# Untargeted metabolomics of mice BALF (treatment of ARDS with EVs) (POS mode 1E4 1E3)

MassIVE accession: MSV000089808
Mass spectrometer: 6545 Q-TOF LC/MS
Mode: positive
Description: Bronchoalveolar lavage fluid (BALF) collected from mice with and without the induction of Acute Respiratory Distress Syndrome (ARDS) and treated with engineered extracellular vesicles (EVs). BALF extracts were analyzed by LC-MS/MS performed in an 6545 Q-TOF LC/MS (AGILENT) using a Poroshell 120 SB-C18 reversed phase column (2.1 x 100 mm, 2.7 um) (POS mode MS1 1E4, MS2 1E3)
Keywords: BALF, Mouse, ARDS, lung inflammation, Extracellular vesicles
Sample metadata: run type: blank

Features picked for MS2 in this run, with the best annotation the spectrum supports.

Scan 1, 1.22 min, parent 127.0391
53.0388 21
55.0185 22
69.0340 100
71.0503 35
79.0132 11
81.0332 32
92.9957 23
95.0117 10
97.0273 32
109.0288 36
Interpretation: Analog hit: Monomethyl glutaric acid | COC(=O)CCCC(=O)O | [M+H-H2O]+ | delta -2.0157 | -H2. Ion formula C6H7O3+. Treat the relationship as a lead only.
Annotated peaks: m/z 109.0288 C6H5O2+ loss of H2O; m/z 97.0273 C5H5O2+ loss of CH2O; m/z 81.0332 C5H5O+ loss of CH2O2; m/z 71.0503 C4H7O+ loss of C2O2; m/z 69.0340 C4H5O+ loss of C2H2O2; m/z 55.0185 C3H3O+ loss of C3H4O2; m/z 53.0388 C4H5+ loss of C2H2O3

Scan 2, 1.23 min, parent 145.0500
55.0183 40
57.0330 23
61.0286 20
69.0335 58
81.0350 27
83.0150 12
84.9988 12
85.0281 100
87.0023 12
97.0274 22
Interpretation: Ion formula C6H9O4+; adduct and structure open. Confidence 1.00.
Annotated peaks: m/z 97.0274 C5H5O2+ loss of CH4O2; m/z 85.0281 C4H5O2+ loss of C2H4O2; m/z 81.0350 C5H5O+ loss of CH2O2 + H2O; m/z 69.0335 C4H5O+ loss of C2H4O3; m/z 61.0286 C2H5O2+ loss of C4H4O2; m/z 57.0330 C3H5O+ loss of C3H4O3; m/z 55.0183 C3H3O+ loss of C3H6O3

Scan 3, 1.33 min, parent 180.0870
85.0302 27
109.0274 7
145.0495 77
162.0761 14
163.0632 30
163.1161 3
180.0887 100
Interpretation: Likely formula C6H10O5 ([M+NH4]+, ion C6H14NO5+). Confidence 0.94.
Annotated peaks: m/z 180.0887 C6H14NO5+ precursor; m/z 162.0761 C6H12NO4+ loss of H2O; m/z 145.0495 C6H9O4+ loss of H2O + NH3; m/z 109.0274 C6H5O2+ loss of H9NO3
Candidates for C6H10O5 [M+NH4]+, with the chance of each: Meglutol, CC(O)(CC(=O)O)CC(=O)O, p=0.19; 1,6-anhydro-b-glucose, OC1C2COC(O2)C(O)C1O, p=0.06; something else, p=0.75

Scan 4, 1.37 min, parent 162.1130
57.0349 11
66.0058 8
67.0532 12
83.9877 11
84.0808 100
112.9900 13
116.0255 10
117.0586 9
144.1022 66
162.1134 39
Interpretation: Ion formula C7H16NO3+; adduct and structure open. Confidence 0.95.
Annotated peaks: m/z 162.1134 C7H16NO3+ precursor; m/z 144.1022 C7H14NO2+ loss of H2O; m/z 84.0808 C5H10N+ loss of C2H6O3; m/z 67.0532 C5H7+ loss of C2H9NO3; m/z 57.0349 C3H5O+

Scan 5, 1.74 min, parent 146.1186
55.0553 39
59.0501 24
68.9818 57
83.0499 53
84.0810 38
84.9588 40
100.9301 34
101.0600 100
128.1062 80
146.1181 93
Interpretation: Ion formula C7H16NO2+; adduct and structure open. Confidence 0.97.
Annotated peaks: m/z 146.1181 C7H16NO2+ precursor; m/z 128.1062 C7H14NO+ loss of H2O; m/z 101.0600 C5H9O2+ loss of C2H7N; m/z 84.0810 C5H10N+ loss of C2H6O2; m/z 83.0499 C5H7O+ loss of C2H9NO; m/z 59.0501 C3H7O+ loss of C4H9NO; m/z 55.0553 C4H7+ loss of C3H9NO2

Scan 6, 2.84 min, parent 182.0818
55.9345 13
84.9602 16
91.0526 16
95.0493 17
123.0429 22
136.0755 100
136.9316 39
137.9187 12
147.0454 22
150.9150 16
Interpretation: Likely formula C9H11NO3 ([M+H]+, ion C9H12NO3+). Confidence 0.97.
Annotated peaks: m/z 147.0454 C9H7O2+ loss of H2O + NH3; m/z 136.0755 C8H10NO+ loss of CH2O2; m/z 123.0429 C7H7O2+ loss of C2H5NO; m/z 95.0493 C6H7O+ loss of C3H5NO2; m/z 91.0526 C7H7+ loss of C2H5NO3
Candidates for C9H11NO3 [M+H]+, with the chance of each: Tyrosine, NC(Cc1ccc(O)cc1)C(=O)O, p=0.34; o-Tyrosine, NC(Cc1ccccc1O)C(=O)O, p=0.09; 3-Hydroxyphenylalanine, NC(Cc1cccc(O)c1)C(=O)O, p=0.05; something else, p=0.52

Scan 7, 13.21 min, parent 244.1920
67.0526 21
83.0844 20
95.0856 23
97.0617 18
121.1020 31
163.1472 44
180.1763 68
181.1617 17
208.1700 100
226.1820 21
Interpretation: Likely formula C13H25NO3 ([M+H]+, ion C13H26NO3+). Class: Fatty Acyls. Confidence 0.99.
Annotated peaks: m/z 226.1820 C13H24NO2+ loss of H2O; m/z 208.1700 C13H22NO+ loss of 2 H2O; m/z 180.1763 C12H22N+ loss of CH2O2 + H2O; m/z 163.1472 C12H19+ loss of CH7NO3; m/z 121.1020 C9H13+; m/z 95.0856 C7H11+; m/z 83.0844 C6H11+; m/z 67.0526 C5H7+
Candidates for C13H25NO3 [M+H]+, with the chance of each: 13-amino-13-oxotridecanoic acid, NC(=O)CCCCCCCCCCCC(=O)O (in silico), p=0.19; something else, p=0.81

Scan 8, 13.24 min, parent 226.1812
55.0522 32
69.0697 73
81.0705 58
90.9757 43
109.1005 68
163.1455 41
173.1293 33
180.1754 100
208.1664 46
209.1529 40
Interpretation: Ion formula C13H24NO2+; adduct and structure open. Confidence 0.98.
Annotated peaks: m/z 209.1529 C13H21O2+ loss of NH3; m/z 180.1754 C12H22N+ loss of CH2O2; m/z 109.1005 C8H13+; m/z 81.0705 C6H9+; m/z 69.0697 C5H9+

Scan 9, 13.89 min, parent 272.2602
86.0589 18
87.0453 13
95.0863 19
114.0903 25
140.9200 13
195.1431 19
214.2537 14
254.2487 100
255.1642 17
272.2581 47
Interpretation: Ion formula C16H34NO2+; adduct and structure open. Confidence 0.93.
Annotated peaks: m/z 272.2581 C16H34NO2+ precursor; m/z 254.2487 C16H32NO+ loss of H2O; m/z 214.2537 C14H32N+ loss of C2H2O2; m/z 114.0903 C6H12NO+; m/z 95.0863 C7H11+; m/z 87.0453 C4H7O2+; m/z 86.0589 C4H8NO+

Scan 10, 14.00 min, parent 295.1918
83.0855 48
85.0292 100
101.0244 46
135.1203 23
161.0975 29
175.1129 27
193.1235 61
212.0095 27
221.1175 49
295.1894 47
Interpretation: Ion formula C17H27O4+; adduct and structure open. Confidence 0.90.
Annotated peaks: m/z 295.1894 C17H27O4+ precursor; m/z 221.1175 C13H17O3+ loss of C4H10O; m/z 193.1235 C12H17O2+; m/z 175.1129 C12H15O+; m/z 161.0975 C11H13O+; m/z 101.0244 C4H5O3+; m/z 85.0292 C4H5O2+; m/z 83.0855 C6H11+

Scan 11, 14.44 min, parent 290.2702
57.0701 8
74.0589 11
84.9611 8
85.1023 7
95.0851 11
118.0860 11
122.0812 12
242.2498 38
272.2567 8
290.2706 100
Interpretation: Ion formula C16H36NO3+; adduct and structure open. Confidence 0.94.
Annotated peaks: m/z 290.2706 C16H36NO3+ precursor; m/z 272.2567 C16H34NO2+ loss of H2O; m/z 242.2498 C15H32NO+ loss of CH4O2; m/z 122.0812 C4H12NO3+; m/z 118.0860 C5H12NO2+; m/z 95.0851 C7H11+; m/z 85.1023 C6H13+; m/z 74.0589 C3H8NO+; m/z 57.0701 C4H9+

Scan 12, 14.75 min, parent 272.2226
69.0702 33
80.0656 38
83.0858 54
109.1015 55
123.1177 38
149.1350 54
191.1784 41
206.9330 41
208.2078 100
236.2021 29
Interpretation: Ion formula C15H30NO3+; adduct and structure open. Confidence 0.97.
Annotated peaks: m/z 236.2021 C15H26NO+ loss of 2 H2O; m/z 208.2078 C14H26N+ loss of CH2O2 + H2O; m/z 191.1784 C14H23+ loss of CH7NO3; m/z 123.1177 C9H15+; m/z 109.1015 C8H13+; m/z 83.0858 C6H11+; m/z 69.0702 C5H9+

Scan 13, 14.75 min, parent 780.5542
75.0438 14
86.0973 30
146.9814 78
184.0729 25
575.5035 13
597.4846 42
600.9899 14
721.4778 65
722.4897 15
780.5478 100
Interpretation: Likely formula C42H80NO8P ([M+Na]+, ion C42H80NNaO8P+). Class: Glycerophospholipids. Confidence 0.92.
Annotated peaks: m/z 780.5478 C42H80NNaO8P+ precursor; m/z 721.4778 C39H71NaO8P+ loss of C3H9N; m/z 146.9814 C2H5NaO4P+; m/z 86.0973 C5H12N+; m/z 75.0438 C3H7O2+

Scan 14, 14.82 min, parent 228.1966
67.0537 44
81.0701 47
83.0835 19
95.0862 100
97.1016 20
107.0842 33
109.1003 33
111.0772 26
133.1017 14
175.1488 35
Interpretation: Ion formula C13H26NO2+; adduct and structure open. Confidence 1.00.
Annotated peaks: m/z 175.1488 C13H19+ loss of 2 H2O + NH3; m/z 133.1017 C10H13+ loss of C3H13NO2; m/z 109.1003 C8H13+; m/z 107.0842 C8H11+; m/z 97.1016 C7H13+; m/z 95.0862 C7H11+; m/z 81.0701 C6H9+; m/z 67.0537 C5H7+

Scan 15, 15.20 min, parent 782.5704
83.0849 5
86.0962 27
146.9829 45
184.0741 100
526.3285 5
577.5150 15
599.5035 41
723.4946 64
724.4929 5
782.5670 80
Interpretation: Ion formula C42H82NNaO8P+; adduct and structure open. Class: Glycerophospholipids. Confidence 0.97.
Annotated peaks: m/z 782.5670 C42H82NNaO8P+ precursor; m/z 724.4929 C38H72NNaO8P+ loss of C4H10; m/z 723.4946 C39H73NaO8P+ loss of C3H9N; m/z 526.3285 C26H50NNaO6P+; m/z 86.0962 C5H12N+; m/z 83.0849 C6H11+

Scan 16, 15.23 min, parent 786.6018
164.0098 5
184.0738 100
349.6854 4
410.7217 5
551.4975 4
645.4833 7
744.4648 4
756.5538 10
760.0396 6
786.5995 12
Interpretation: phosphatidylcholine; PC 36:2; C44H84NO8P; [M+H]+.
Annotated peaks: m/z 786.5995 C44H85NO8P+ precursor; m/z 756.5538 C42H79NO8P+ loss of C2H6; m/z 645.4833 C36H70O7P+; m/z 164.0098 C4H7NO4P+

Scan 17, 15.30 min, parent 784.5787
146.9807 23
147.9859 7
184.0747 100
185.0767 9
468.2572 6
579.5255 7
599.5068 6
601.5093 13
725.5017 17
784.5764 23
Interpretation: [M+H]+ of PC 36:3, C44H82NO8P. Confidence 0.92.
Annotated peaks: m/z 784.5764 C44H83NO8P+ precursor; m/z 599.5068 C39H67O4+

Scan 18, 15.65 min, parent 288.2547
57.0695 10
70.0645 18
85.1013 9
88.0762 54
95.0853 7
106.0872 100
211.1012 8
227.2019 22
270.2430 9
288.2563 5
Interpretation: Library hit: Lauryl diethanolamide; C16H33NO3; [M+H]+; CCCCCCCCCCCC(=O)N(CCO)CCO. The spectrum does not place double bonds or branches. Class: Lipids and lipid-like molecules > Fatty Acyls.
Annotated peaks: m/z 288.2563 C16H34NO3+ precursor; m/z 270.2430 C16H32NO2+ loss of H2O; m/z 227.2019 C14H27O2+ loss of C2H7NO; m/z 106.0872 C4H12NO2+; m/z 95.0853 C7H11+; m/z 88.0762 C4H10NO+; m/z 85.1013 C6H13+; m/z 70.0645 C4H8N+; m/z 57.0695 C4H9+

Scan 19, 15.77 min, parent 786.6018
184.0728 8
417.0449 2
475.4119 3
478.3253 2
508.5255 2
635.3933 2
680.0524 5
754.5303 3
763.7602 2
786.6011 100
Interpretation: PC 36:2, C44H84NO8P, [M+H]+; phosphatidylcholine by its class-specific fragments.
Annotated peaks: m/z 786.6011 C44H85NO8P+ precursor; m/z 478.3253 C24H49NO6P+; m/z 475.4119 C31H55O3+; m/z 184.0728 C5H15NO4P+

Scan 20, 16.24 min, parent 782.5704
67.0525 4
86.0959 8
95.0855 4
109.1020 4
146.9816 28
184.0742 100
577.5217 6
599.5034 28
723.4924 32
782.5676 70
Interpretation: Ion formula C42H82NNaO8P+; adduct and structure open. Class: Glycerophospholipids. Confidence 0.97.
Annotated peaks: m/z 782.5676 C42H82NNaO8P+ precursor; m/z 723.4924 C39H73NaO8P+ loss of C3H9N; m/z 146.9816 C2H5NaO4P+; m/z 95.0855 C7H11+; m/z 86.0959 C5H12N+

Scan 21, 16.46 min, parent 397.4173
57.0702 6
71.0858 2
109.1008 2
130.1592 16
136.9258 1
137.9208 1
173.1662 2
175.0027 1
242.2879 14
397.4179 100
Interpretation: Likely formula C25H52N2O ([M+H]+, ion C25H53N2O+). Class: Organic carbonic acids and derivatives. Confidence 0.98.
Annotated peaks: m/z 397.4179 C25H53N2O+ precursor; m/z 173.1662 C9H21N2O+; m/z 130.1592 C8H20N+; m/z 109.1008 C8H13+; m/z 71.0858 C5H11+; m/z 57.0702 C4H9+
Candidates for C25H52N2O [M+H]+, with the chance of each: CCCCCCCCCCCCCCCCNC(=O)NCCCCCCCC (in silico), p=0.21; 1,1,3-tris(2-ethylhexyl)urea, CCCCC(CC)CNC(=O)N(CC(CC)CCCC)CC(CC)CCCC, p=0.04; something else, p=0.75

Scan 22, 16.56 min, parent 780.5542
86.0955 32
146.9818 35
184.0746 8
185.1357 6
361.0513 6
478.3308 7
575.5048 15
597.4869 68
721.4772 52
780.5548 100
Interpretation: Likely formula C42H80NO8P ([M+Na]+, ion C42H80NNaO8P+). Class: Glycerophospholipids. Confidence 0.93.
Annotated peaks: m/z 780.5548 C42H80NNaO8P+ precursor; m/z 721.4772 C39H71NaO8P+ loss of C3H9N; m/z 146.9818 C2H5NaO4P+; m/z 86.0955 C5H12N+

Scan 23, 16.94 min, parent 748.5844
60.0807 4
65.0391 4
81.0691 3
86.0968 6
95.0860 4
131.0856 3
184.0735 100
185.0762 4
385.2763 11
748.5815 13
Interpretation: PC 33:0, C41H82NO8P, [M+H]+; phosphatidylcholine by its class-specific fragments.
Annotated peaks: m/z 748.5815 C41H83NO8P+ precursor; m/z 184.0735 C5H15NO4P+; m/z 86.0968 C5H12N+

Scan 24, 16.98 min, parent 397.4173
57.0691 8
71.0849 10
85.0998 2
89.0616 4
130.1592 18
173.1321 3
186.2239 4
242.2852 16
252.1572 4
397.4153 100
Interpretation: Likely formula C25H52N2O ([M+H]+, ion C25H53N2O+). Class: Organic carbonic acids and derivatives. Confidence 0.97.
Annotated peaks: m/z 397.4153 C25H53N2O+ precursor; m/z 242.2852 C16H36N+; m/z 130.1592 C8H20N+; m/z 85.0998 C6H13+; m/z 71.0849 C5H11+; m/z 57.0691 C4H9+
Candidates for C25H52N2O [M+H]+, with the chance of each: CCCCCCCCCCCCCCCCNC(=O)NCCCCCCCC (in silico), p=0.21; 1,1,3-tris(2-ethylhexyl)urea, CCCCC(CC)CNC(=O)N(CC(CC)CCCC)CC(CC)CCCC, p=0.04; something else, p=0.75

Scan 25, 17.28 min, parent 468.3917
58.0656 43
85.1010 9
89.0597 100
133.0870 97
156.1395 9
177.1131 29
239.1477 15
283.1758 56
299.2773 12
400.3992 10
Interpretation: Ion formula C24H54NO7+; adduct and structure open. Class: Organooxygen compounds. Confidence 0.95.
Annotated peaks: m/z 283.1758 C12H27O7+; m/z 239.1477 C10H23O6+; m/z 156.1395 C9H18NO+; m/z 85.1010 C6H13+

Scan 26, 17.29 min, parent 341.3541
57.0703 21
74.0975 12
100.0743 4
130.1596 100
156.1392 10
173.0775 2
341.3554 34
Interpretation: Likely formula C21H44N2O ([M+H]+, ion C21H45N2O+). Class: Organic carbonic acids and derivatives. Confidence 0.99.
Annotated peaks: m/z 341.3554 C21H45N2O+ precursor; m/z 156.1392 C9H18NO+; m/z 130.1596 C8H20N+; m/z 74.0975 C4H12N+; m/z 57.0703 C4H9+
Candidates for C21H44N2O [M+H]+, with the chance of each: 1,1-dibutyl-3-dodecylurea, CCCCCCCCCCCCNC(=O)N(CCCC)CCCC, p=0.48; something else, p=0.52

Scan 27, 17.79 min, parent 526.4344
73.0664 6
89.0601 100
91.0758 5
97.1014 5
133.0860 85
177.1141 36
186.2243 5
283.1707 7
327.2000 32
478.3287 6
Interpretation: Ion formula C27H60NO8+; adduct and structure open. Class: Organooxygen compounds. Confidence 0.99.
Annotated peaks: m/z 327.2000 C14H31O8+; m/z 97.1014 C7H13+; m/z 91.0758 C4H11O2+; m/z 73.0664 C4H9O+

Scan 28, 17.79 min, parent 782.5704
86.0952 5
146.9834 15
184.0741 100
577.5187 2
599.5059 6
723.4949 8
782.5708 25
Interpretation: Ion formula C42H82NNaO8P+; adduct and structure open. Class: Glycerophospholipids. Confidence 0.97.
Annotated peaks: m/z 782.5708 C42H82NNaO8P+ precursor; m/z 723.4949 C39H73NaO8P+ loss of C3H9N; m/z 86.0952 C5H12N+
